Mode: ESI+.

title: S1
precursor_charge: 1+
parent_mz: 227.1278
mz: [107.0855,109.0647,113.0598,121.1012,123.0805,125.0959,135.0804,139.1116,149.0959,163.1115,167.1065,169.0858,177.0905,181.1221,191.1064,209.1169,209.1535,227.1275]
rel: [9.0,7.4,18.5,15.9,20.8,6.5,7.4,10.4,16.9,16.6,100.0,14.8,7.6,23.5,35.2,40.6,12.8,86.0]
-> Composition C12H19O4+; not identified further. Elutes at 300 s.
Assigned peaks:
107.0855: C8H11+ loss of C4H8O4
109.0647: C7H9O+ loss of C5H10O3
113.0598: C6H9O2+ loss of C6H10O2
121.1012: C9H13+ loss of C3H6O4
123.0805: C8H11O+ loss of C4H8O3
125.0959: C8H13O+ loss of C4H6O3
135.0804: C9H11O+ loss of C3H8O3
139.1116: C9H15O+ loss of C3H4O3
149.0959: C10H13O+ loss of C2H6O3
163.1115: C11H15O+ loss of CH2O2 + H2O
167.1065: C10H15O2+ loss of C2H4O2
169.0858: C9H13O3+ loss of C3H6O
177.0905: C11H13O2+ loss of CH6O2
181.1221: C11H17O2+ loss of CH2O2
191.1064: C12H15O2+ loss of 2 H2O
209.1169: C12H17O3+ loss of H2O
227.1275: C12H19O4+ precursor

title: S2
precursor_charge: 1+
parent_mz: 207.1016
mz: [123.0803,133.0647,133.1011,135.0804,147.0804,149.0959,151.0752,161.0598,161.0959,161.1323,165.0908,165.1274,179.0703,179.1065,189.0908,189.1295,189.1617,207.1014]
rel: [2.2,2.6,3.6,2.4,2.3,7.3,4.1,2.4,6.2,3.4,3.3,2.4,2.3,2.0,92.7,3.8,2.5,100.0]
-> Composition C12H15O3+; not identified further. Elutes at 423 s.
Assigned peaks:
149.0959: C10H13O+ loss of C2H2O2
151.0752: C9H11O2+ loss of C3H4O
161.0959: C11H13O+ loss of CH2O2
189.0908: C12H13O2+ loss of H2O
207.1014: C12H15O3+ precursor

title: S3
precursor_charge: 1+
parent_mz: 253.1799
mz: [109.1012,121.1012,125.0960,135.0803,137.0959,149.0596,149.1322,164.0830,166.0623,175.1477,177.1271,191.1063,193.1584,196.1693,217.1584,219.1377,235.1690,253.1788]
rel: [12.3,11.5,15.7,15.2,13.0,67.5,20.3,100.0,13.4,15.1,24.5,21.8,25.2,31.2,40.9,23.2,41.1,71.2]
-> C15H25O3+; most likely C15H24O3 as [M+H]+. No structure assigned. Elutes at 425 s.
Assigned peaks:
109.1012: C8H13+ loss of C7H12O3
121.1012: C9H13+ loss of C6H12O3
125.0960: C8H13O+ loss of C7H12O2
135.0803: C9H11O+ loss of C6H14O2
137.0959: C9H13O+ loss of C6H12O2
149.1322: C11H17+ loss of C4H8O3
164.0830: C10H12O2+•
175.1477: C13H19+ loss of C2H6O3
177.1271: C12H17O+ loss of C3H8O2
191.1063: C12H15O2+ loss of C3H10O
193.1584: C13H21O+ loss of C2H4O2
217.1584: C15H21O+ loss of 2 H2O
219.1377: C14H19O2+ loss of CH6O
235.1690: C15H23O2+ loss of H2O
253.1788: C15H25O3+ precursor

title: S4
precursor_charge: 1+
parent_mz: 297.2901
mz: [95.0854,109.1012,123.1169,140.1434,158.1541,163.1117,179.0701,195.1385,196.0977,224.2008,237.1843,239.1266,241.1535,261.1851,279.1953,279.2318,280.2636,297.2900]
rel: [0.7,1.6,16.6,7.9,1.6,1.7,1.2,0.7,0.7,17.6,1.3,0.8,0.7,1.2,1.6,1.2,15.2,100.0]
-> C18H37N2O+; most likely C18H36N2O as [M+H]+. No structure assigned. Elutes at 432 s.
Possible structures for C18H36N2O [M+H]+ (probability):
N-(2,2,6,6-tetramethylpiperidin-4-yl)nonanamide, CCCCCCCCC(=O)NC1CC(C)(C)NC(C)(C)C1 0.13
not listed 0.87
Assigned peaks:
95.0854: C7H11+
109.1012: C8H13+ loss of C10H24N2O
123.1169: C9H15+ loss of C9H22N2O
140.1434: C9H18N+ loss of C9H19NO
158.1541: C9H20NO+ loss of C9H17N
163.1117: C11H15O+ loss of C7H22N2
224.2008: C14H26NO+ loss of C4H11N
280.2636: C18H34NO+ loss of NH3
297.2900: C18H37N2O+ precursor

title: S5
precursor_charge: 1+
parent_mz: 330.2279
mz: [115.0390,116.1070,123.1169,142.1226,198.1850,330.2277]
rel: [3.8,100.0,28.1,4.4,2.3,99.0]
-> C17H32NO5+; most likely C17H31NO5 as [M+H]+. No structure assigned. Elutes at 456 s.
Possible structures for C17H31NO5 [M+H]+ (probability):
COCCN1C(C)(C)CC(OC(=O)CCCC(=O)O)CC1(C)C (in silico) 0.09
COCCN1C(C)(C)CC(OC(=O)CCC(=O)OC)CC1(C)C (in silico) 0.06
not listed 0.85
Assigned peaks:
116.1070: C6H14NO+
123.1169: C9H15+
142.1226: C8H16NO+ loss of C9H16O4
330.2277: C17H32NO5+ precursor

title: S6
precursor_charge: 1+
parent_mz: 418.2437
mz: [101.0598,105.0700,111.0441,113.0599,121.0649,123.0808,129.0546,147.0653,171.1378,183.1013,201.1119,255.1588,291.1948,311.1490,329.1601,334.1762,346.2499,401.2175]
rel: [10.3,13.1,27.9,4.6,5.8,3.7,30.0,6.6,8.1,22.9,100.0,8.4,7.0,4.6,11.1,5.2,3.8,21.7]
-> Composition C20H36NO8+; not identified further. Elutes at 457 s.
Assigned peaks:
101.0598: C5H9O2+
105.0700: C8H9+
111.0441: C6H7O2+
113.0599: C6H9O2+
121.0649: C8H9O+
129.0546: C6H9O3+
147.0653: C6H11O4+
171.1378: C10H19O2+
183.1013: C10H15O3+
201.1119: C10H17O4+
255.1588: C14H23O4+ loss of C6H13NO4
291.1948: C18H27O3+ loss of C2H9NO5
329.1601: C16H25O7+ loss of C4H11NO
401.2175: C20H33O8+ loss of NH3

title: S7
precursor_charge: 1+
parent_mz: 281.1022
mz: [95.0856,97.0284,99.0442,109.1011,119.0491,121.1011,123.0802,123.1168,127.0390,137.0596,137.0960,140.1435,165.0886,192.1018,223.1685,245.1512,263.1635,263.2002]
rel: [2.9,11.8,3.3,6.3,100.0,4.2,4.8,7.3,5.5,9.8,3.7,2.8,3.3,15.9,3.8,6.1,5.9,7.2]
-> Composition C14H17O6+; not identified further. Elutes at 464 s.
Assigned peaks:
97.0284: C5H5O2+ loss of C9H12O4
109.1011: C8H13+ loss of C6H4O6
119.0491: C8H7O+ loss of C6H10O5
121.1011: C9H13+ loss of C5H4O6
123.0802: C8H11O+ loss of C6H6O5
127.0390: C6H7O3+ loss of C8H10O3
137.0596: C8H9O2+ loss of C6H8O4

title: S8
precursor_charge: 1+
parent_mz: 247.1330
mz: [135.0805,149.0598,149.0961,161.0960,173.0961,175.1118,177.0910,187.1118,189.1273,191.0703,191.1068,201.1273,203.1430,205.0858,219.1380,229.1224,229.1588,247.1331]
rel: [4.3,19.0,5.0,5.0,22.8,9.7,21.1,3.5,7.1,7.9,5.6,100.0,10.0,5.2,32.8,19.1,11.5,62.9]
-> C15H19O3+; most likely C15H18O3 as [M+H]+. No structure assigned. Elutes at 533 s.
Assigned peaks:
135.0805: C9H11O+ loss of C6H8O2
149.0598: C9H9O2+ loss of C6H10O
149.0961: C10H13O+ loss of C5H6O2
161.0960: C11H13O+ loss of C4H6O2
173.0961: C12H13O+ loss of C3H6O2
175.1118: C12H15O+ loss of C3H4O2
177.0910: C11H13O2+ loss of C4H6O
189.1273: C13H17O+ loss of C2H2O2
191.0703: C11H11O3+ loss of C4H8
191.1068: C12H15O2+ loss of C3H4O
201.1273: C14H17O+ loss of CH2O2
203.1430: C14H19O+ loss of CO2
205.0858: C12H13O3+ loss of C3H6
219.1380: C14H19O2+ loss of CO
229.1224: C15H17O2+ loss of H2O
247.1331: C15H19O3+ precursor

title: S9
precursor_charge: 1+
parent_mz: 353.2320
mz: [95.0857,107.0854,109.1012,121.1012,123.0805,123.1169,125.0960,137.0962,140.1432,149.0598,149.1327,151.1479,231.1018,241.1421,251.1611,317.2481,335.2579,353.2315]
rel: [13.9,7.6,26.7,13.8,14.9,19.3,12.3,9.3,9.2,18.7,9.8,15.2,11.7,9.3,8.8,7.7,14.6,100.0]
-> Composition C20H33O5+; not identified further. Elutes at 541 s.
Assigned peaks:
95.0857: C7H11+
107.0854: C8H11+
109.1012: C8H13+
121.1012: C9H13+
123.0805: C8H11O+
123.1169: C9H15+
125.0960: C8H13O+
137.0962: C9H13O+
149.0598: C9H9O2+
149.1327: C11H17+
151.1479: C11H19+
241.1421: C13H21O4+ loss of C7H12O
353.2315: C20H33O5+ precursor

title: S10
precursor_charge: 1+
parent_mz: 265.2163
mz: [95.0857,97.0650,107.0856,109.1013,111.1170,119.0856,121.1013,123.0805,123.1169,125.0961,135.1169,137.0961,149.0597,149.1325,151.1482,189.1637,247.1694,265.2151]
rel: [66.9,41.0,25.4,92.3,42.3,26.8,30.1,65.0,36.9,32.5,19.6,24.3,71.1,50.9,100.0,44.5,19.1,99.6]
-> Composition C17H29O2+; not identified further. Elutes at 550 s.
Assigned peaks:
95.0857: C7H11+ loss of C10H18O2
97.0650: C6H9O+ loss of C11H20O
107.0856: C8H11+ loss of C9H18O2
109.1013: C8H13+ loss of C9H16O2
111.1170: C8H15+ loss of C9H14O2
119.0856: C9H11+ loss of C8H18O2
121.1013: C9H13+ loss of C8H16O2
123.0805: C8H11O+ loss of C9H18O
123.1169: C9H15+ loss of C8H14O2
125.0961: C8H13O+ loss of C9H16O
135.1169: C10H15+ loss of C7H14O2
137.0961: C9H13O+ loss of C8H16O
149.1325: C11H17+ loss of C6H12O2
151.1482: C11H19+ loss of C6H10O2
189.1637: C14H21+ loss of C3H8O2
265.2151: C17H29O2+ precursor

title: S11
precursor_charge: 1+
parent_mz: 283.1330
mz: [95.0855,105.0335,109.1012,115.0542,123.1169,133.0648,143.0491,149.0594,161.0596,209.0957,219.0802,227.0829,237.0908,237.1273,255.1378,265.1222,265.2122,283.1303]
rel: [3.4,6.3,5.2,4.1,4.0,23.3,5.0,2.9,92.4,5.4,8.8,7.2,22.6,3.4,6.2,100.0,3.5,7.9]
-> Composition C18H19O3+; not identified further. Elutes at 575 s.
Assigned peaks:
105.0335: C7H5O+ loss of C11H14O2
109.1012: C8H13+ loss of C10H6O3
115.0542: C9H7+ loss of C9H12O3
133.0648: C9H9O+ loss of C9H10O2
143.0491: C10H7O+ loss of C8H12O2
161.0596: C10H9O2+ loss of C8H10O
209.0957: C15H13O+ loss of C3H6O2
219.0802: C16H11O+ loss of C2H8O2
237.0908: C16H13O2+ loss of C2H6O
255.1378: C17H19O2+ loss of CO
265.1222: C18H17O2+ loss of H2O
283.1303: C18H19O3+ precursor

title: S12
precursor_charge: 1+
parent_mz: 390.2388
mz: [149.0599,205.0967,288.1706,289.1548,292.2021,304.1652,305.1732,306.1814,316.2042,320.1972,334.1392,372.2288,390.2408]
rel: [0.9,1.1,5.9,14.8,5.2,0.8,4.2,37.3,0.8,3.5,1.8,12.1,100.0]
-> C21H32N3O4+; most likely C21H31N3O4 as [M+H]+. No structure assigned. Elutes at 616 s.
Assigned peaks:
288.1706: C16H22N3O2+ loss of C5H10O2
289.1548: C16H21N2O3+ loss of C5H11NO
292.2021: C16H26N3O2+ loss of C5H6O2
306.1814: C16H24N3O3+ loss of C5H8O
320.1972: C17H26N3O3+ loss of C4H6O
372.2288: C21H30N3O3+ loss of H2O
390.2408: C21H32N3O4+ precursor

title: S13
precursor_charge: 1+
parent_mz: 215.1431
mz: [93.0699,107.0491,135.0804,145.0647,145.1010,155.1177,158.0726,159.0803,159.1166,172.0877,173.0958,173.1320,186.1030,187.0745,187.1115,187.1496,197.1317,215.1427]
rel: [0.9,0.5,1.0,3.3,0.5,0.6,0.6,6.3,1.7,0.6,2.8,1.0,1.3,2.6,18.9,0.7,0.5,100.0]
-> Composition C15H19O+; not identified further. Elutes at 620 s.
Assigned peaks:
93.0699: C7H9+ loss of C8H10O
135.0804: C9H11O+ loss of C6H8
145.0647: C10H9O+ loss of C5H10
159.0803: C11H11O+ loss of C4H8
159.1166: C12H15+ loss of C3H4O
173.0958: C12H13O+ loss of C3H6
173.1320: C13H17+ loss of C2H2O
187.1115: C13H15O+ loss of C2H4
215.1427: C15H19O+ precursor

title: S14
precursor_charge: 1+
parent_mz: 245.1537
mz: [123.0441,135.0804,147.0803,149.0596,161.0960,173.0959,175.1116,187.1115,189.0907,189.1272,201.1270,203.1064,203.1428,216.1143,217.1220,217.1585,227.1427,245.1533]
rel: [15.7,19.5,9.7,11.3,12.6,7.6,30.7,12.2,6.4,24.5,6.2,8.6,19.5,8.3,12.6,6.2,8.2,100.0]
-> Composition C16H21O2+; not identified further. Elutes at 699 s.
Assigned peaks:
123.0441: C7H7O2+ loss of C9H14
135.0804: C9H11O+ loss of C7H10O
147.0803: C10H11O+ loss of C6H10O
149.0596: C9H9O2+ loss of C7H12
161.0960: C11H13O+ loss of C5H8O
173.0959: C12H13O+ loss of C4H8O
175.1116: C12H15O+ loss of C4H6O
187.1115: C13H15O+ loss of C3H6O
189.0907: C12H13O2+ loss of C4H8
189.1272: C13H17O+ loss of C3H4O
201.1270: C14H17O+ loss of C2H4O
203.1064: C13H15O2+ loss of C3H6
203.1428: C14H19O+ loss of C2H2O
216.1143: C14H16O2+•
217.1220: C14H17O2+ loss of C2H4
217.1585: C15H21O+ loss of CO
227.1427: C16H19O+ loss of H2O
245.1533: C16H21O2+ precursor

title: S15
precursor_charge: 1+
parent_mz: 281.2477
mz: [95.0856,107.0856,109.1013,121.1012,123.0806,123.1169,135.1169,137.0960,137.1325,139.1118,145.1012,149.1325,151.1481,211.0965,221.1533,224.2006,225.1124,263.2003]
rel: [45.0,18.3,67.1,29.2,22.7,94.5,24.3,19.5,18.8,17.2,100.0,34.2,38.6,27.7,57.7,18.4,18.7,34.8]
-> Composition C18H33O2+; not identified further. Elutes at 742 s.
Assigned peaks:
95.0856: C7H11+ loss of C11H22O2
107.0856: C8H11+ loss of C10H22O2
109.1013: C8H13+ loss of C10H20O2
121.1012: C9H13+ loss of C9H20O2
123.0806: C8H11O+ loss of C10H22O
123.1169: C9H15+ loss of C9H18O2
135.1169: C10H15+ loss of C8H18O2
137.0960: C9H13O+ loss of C9H20O
137.1325: C10H17+ loss of C8H16O2
139.1118: C9H15O+ loss of C9H18O
145.1012: C11H13+ loss of C7H20O2
149.1325: C11H17+ loss of C7H16O2
151.1481: C11H19+ loss of C7H14O2

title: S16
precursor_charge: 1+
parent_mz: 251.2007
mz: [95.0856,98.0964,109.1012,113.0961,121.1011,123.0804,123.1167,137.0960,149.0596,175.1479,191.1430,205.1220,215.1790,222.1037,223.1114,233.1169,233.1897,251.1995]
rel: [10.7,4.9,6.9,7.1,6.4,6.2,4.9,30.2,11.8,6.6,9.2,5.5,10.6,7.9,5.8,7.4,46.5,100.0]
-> Composition C16H27O2+; not identified further. Elutes at 779 s.
Assigned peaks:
95.0856: C7H11+ loss of C9H16O2
109.1012: C8H13+ loss of C8H14O2
113.0961: C7H13O+ loss of C9H14O
121.1011: C9H13+ loss of C7H14O2
123.0804: C8H11O+ loss of C8H16O
123.1167: C9H15+ loss of C7H12O2
137.0960: C9H13O+ loss of C7H14O
175.1479: C13H19+ loss of C3H8O2
191.1430: C13H19O+ loss of C3H8O
215.1790: C16H23+ loss of 2 H2O
233.1897: C16H25O+ loss of H2O
251.1995: C16H27O2+ precursor

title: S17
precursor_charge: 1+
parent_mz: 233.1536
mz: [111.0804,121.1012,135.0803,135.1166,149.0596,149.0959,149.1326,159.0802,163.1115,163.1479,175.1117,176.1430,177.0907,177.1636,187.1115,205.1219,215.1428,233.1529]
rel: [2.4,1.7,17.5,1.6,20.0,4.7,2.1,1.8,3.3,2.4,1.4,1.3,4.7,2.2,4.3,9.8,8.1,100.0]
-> C15H21O2+; most likely C15H20O2 as [M+H]+. No structure assigned. Elutes at 797 s.
Assigned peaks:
111.0804: C7H11O+ loss of C8H10O
121.1012: C9H13+ loss of C6H8O2
135.0803: C9H11O+ loss of C6H10O
135.1166: C10H15+ loss of C5H6O2
149.0596: C9H9O2+ loss of C6H12
149.0959: C10H13O+ loss of C5H8O
149.1326: C11H17+ loss of C4H4O2
159.0802: C11H11O+ loss of C4H10O
163.1115: C11H15O+ loss of C4H6O
163.1479: C12H19+ loss of C3H2O2
175.1117: C12H15O+ loss of C3H6O
177.0907: C11H13O2+ loss of C4H8
177.1636: C13H21+ loss of C2O2
187.1115: C13H15O+ loss of C2H6O
205.1219: C13H17O2+ loss of C2H4
215.1428: C15H19O+ loss of H2O
233.1529: C15H21O2+ precursor

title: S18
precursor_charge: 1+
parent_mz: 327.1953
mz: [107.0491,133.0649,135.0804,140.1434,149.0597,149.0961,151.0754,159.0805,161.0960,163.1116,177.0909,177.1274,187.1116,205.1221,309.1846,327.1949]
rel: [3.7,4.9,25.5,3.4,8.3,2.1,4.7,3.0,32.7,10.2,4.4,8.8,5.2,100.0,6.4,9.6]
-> Composition C21H27O3+; not identified further. Elutes at 1017 s.
Assigned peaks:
133.0649: C9H9O+ loss of C12H18O2
135.0804: C9H11O+ loss of C12H16O2
149.0597: C9H9O2+ loss of C12H18O
151.0754: C9H11O2+ loss of C12H16O
161.0960: C11H13O+ loss of C10H14O2
163.1116: C11H15O+ loss of C10H12O2
177.0909: C11H13O2+ loss of C10H14O
177.1274: C12H17O+ loss of C9H10O2
187.1116: C13H15O+ loss of C8H12O2
205.1221: C13H17O2+ loss of C8H10O
309.1846: C21H25O2+ loss of H2O
327.1949: C21H27O3+ precursor

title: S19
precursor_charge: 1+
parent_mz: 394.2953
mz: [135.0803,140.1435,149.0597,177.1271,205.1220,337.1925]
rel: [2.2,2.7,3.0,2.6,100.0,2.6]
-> Tentative composition C23H40NO4+. Elutes at 1026 s.
Assigned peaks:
205.1220: C13H17O2+ loss of C10H23NO2

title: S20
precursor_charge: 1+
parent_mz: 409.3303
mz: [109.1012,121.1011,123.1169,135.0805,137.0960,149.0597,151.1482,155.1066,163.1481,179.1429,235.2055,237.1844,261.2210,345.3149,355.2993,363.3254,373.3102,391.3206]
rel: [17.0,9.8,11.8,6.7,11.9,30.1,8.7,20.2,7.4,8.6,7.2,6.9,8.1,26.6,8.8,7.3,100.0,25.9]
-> Composition C25H45O4+; not identified further. Elutes at 1086 s.
Assigned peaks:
109.1012: C8H13+
121.1011: C9H13+
123.1169: C9H15+
135.0805: C9H11O+
137.0960: C9H13O+
149.0597: C9H9O2+
151.1482: C11H19+
155.1066: C9H15O2+
163.1481: C12H19+
179.1429: C12H19O+
235.2055: C16H27O+ loss of C9H18O3
237.1844: C15H25O2+ loss of C10H20O2
261.2210: C18H29O+ loss of C7H16O3
345.3149: C24H41O+ loss of CH2O2 + H2O
355.2993: C25H39O+ loss of 3 H2O
363.3254: C24H43O2+ loss of CH2O2
373.3102: C25H41O2+ loss of 2 H2O
391.3206: C25H43O3+ loss of H2O

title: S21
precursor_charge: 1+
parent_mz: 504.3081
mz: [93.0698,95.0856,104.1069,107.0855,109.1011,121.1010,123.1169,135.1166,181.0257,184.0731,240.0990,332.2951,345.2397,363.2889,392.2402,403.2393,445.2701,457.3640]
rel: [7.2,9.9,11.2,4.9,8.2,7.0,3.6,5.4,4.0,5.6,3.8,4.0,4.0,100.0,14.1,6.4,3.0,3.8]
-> Composition C25H47NO7P+; not identified further. Elutes at 1175 s.
Assigned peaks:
93.0698: C7H9+
95.0856: C7H11+
104.1069: C5H14NO+
107.0855: C8H11+
109.1011: C8H13+
121.1010: C9H13+
135.1166: C10H15+
181.0257: C5H10O5P+
184.0731: C5H15NO4P+
363.2889: C23H39O3+ loss of C2H8NO4P
403.2393: C24H36O3P+ loss of CH11NO4

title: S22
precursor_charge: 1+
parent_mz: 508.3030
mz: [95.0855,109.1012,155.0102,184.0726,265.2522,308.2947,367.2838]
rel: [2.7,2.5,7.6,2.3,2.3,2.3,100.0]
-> Composition C24H47NO8P+; not identified further. Likely class: Glycerophospholipids. Elutes at 1278 s.
Assigned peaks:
155.0102: C3H8O5P+
367.2838: C22H39O4+ loss of C2H8NO4P

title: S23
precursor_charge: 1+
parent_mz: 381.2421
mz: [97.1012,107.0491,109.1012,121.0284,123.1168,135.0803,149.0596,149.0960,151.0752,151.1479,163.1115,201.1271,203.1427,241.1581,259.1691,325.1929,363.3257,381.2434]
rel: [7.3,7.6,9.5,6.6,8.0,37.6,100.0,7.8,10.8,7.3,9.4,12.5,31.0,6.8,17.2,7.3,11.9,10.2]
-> Tentative composition C25H33O3+. Elutes at 1350 s.
Assigned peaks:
97.1012: C7H13+
107.0491: C7H7O+
109.1012: C8H13+
121.0284: C7H5O2+
123.1168: C9H15+
135.0803: C9H11O+
149.0596: C9H9O2+
149.0960: C10H13O+
151.0752: C9H11O2+
151.1479: C11H19+
163.1115: C11H15O+
201.1271: C14H17O+ loss of C11H16O2
203.1427: C14H19O+ loss of C11H14O2
241.1581: C17H21O+ loss of C8H12O2
259.1691: C17H23O2+ loss of C8H10O
381.2434: C25H33O3+ precursor

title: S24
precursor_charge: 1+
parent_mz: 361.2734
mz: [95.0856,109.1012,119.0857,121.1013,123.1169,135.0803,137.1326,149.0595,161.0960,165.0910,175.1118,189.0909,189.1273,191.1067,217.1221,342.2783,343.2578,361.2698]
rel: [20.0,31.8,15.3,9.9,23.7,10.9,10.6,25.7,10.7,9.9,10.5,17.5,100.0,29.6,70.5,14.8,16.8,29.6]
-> Composition C23H37O3+; not identified further. Elutes at 1381 s.
Assigned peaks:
95.0856: C7H11+
109.1012: C8H13+
119.0857: C9H11+
121.1013: C9H13+
123.1169: C9H15+
135.0803: C9H11O+
137.1326: C10H17+
149.0595: C9H9O2+
161.0960: C11H13O+
165.0910: C10H13O2+ loss of C13H24O
175.1118: C12H15O+ loss of C11H22O2
189.0909: C12H13O2+ loss of C11H24O
189.1273: C13H17O+ loss of C10H20O2
191.1067: C12H15O2+ loss of C11H22O
217.1221: C14H17O2+ loss of C9H20O
361.2698: C23H37O3+ precursor

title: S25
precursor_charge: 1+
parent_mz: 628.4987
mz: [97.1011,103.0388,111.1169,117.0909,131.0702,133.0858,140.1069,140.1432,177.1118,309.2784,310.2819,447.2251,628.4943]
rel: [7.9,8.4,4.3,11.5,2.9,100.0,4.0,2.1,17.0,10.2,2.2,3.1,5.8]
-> C32H70NO10+; most likely C32H66O10 as [M+NH4]+. No structure assigned. Likely class: Organooxygen compounds. Elutes at 1392 s.
Possible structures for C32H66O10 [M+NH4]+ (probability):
CCCCCCCCCCCCCCOCCOCCOCCOCCOCCOCCOCCOCCOCCO 0.50
not listed 0.50
Assigned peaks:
97.1011: C7H13+
103.0388: C4H7O3+
111.1169: C8H15+
117.0909: C6H13O2+
133.0858: C6H13O3+
177.1118: C8H17O4+
309.2784: C20H37O2+
628.4943: C32H70NO10+ precursor

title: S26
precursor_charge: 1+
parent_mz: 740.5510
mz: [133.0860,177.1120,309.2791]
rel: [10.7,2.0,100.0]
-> C38H78NO12+; most likely C38H74O12 as [M+NH4]+. No structure assigned. Likely class: Fatty Acyls. Elutes at 1495 s.
Possible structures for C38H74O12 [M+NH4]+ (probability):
CCCCCCCCC=CCCCCCCCC(=O)OCCOCCOCCOCCOCCOCCOCCOCCOCCOCCO (in silico) 0.22
not listed 0.78
Assigned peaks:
133.0860: C6H13O3+
309.2791: C20H37O2+

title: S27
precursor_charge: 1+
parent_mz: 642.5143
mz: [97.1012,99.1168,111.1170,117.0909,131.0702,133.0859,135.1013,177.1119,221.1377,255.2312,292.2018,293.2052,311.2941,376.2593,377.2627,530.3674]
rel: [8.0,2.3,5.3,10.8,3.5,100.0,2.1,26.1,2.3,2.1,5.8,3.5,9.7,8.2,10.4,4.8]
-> C33H72NO10+; most likely C33H68O10 as [M+NH4]+. No structure assigned. Likely class: Organooxygen compounds. Elutes at 1525 s.
Possible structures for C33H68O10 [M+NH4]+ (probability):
CCCCCCCCCCCCCCCOCCOCCOCCOCCOCCOCCOCCOCCOCCO 0.30
CCCCCCCCC(C)CCCCCOCCOCCOCCOCCOCCOCCOCCOCCOCCO (in silico) 0.03
not listed 0.67
Assigned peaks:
97.1012: C7H13+
111.1170: C8H15+
117.0909: C6H13O2+
133.0859: C6H13O3+
177.1119: C8H17O4+
311.2941: C20H39O2+

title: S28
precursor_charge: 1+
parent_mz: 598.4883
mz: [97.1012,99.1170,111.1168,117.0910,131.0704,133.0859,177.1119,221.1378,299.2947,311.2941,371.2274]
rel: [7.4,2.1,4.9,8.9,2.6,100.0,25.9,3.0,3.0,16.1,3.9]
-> C31H68NO9+; most likely C31H64O9 as [M+NH4]+. No structure assigned. Likely class: Organooxygen compounds. Elutes at 1549 s.
Possible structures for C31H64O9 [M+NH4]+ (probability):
CCCCCCCCCCCCCCCOCCOCCOCCOCCOCCOCCOCCOCCO 0.48
CC(C)CCCC(C)CCCC(C)CCOCCOCCOCCOCCOCCOCCOCCOCCO 0.07
not listed 0.45
Assigned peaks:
97.1012: C7H13+
111.1168: C8H15+
117.0910: C6H13O2+
311.2941: C20H39O2+

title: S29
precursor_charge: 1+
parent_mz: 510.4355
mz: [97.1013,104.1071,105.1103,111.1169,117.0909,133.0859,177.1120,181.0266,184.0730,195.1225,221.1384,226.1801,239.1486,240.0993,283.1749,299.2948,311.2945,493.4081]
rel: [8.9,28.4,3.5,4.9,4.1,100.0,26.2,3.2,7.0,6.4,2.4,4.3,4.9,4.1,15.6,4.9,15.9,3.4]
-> Composition C27H60NO7+; not identified further. Elutes at 1611 s.
Assigned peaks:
97.1013: C7H13+
111.1169: C8H15+
117.0909: C6H13O2+
195.1225: C8H19O5+
226.1801: C13H24NO2+
239.1486: C10H23O6+
283.1749: C12H27O7+

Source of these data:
Sample origin: Homo sapiens
Instrument: LTQ Orbitrap Velos
Study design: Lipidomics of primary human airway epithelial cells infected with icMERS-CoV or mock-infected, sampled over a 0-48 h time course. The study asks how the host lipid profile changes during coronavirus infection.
Sample metadata: treatment: icMERS-CoV infection; material: primary human airway epithelial cells; time: 24 h; method: lipidomics LC-MS/MS positive mode, HSS T3 column, LTQ Orbitrap Velos
Study: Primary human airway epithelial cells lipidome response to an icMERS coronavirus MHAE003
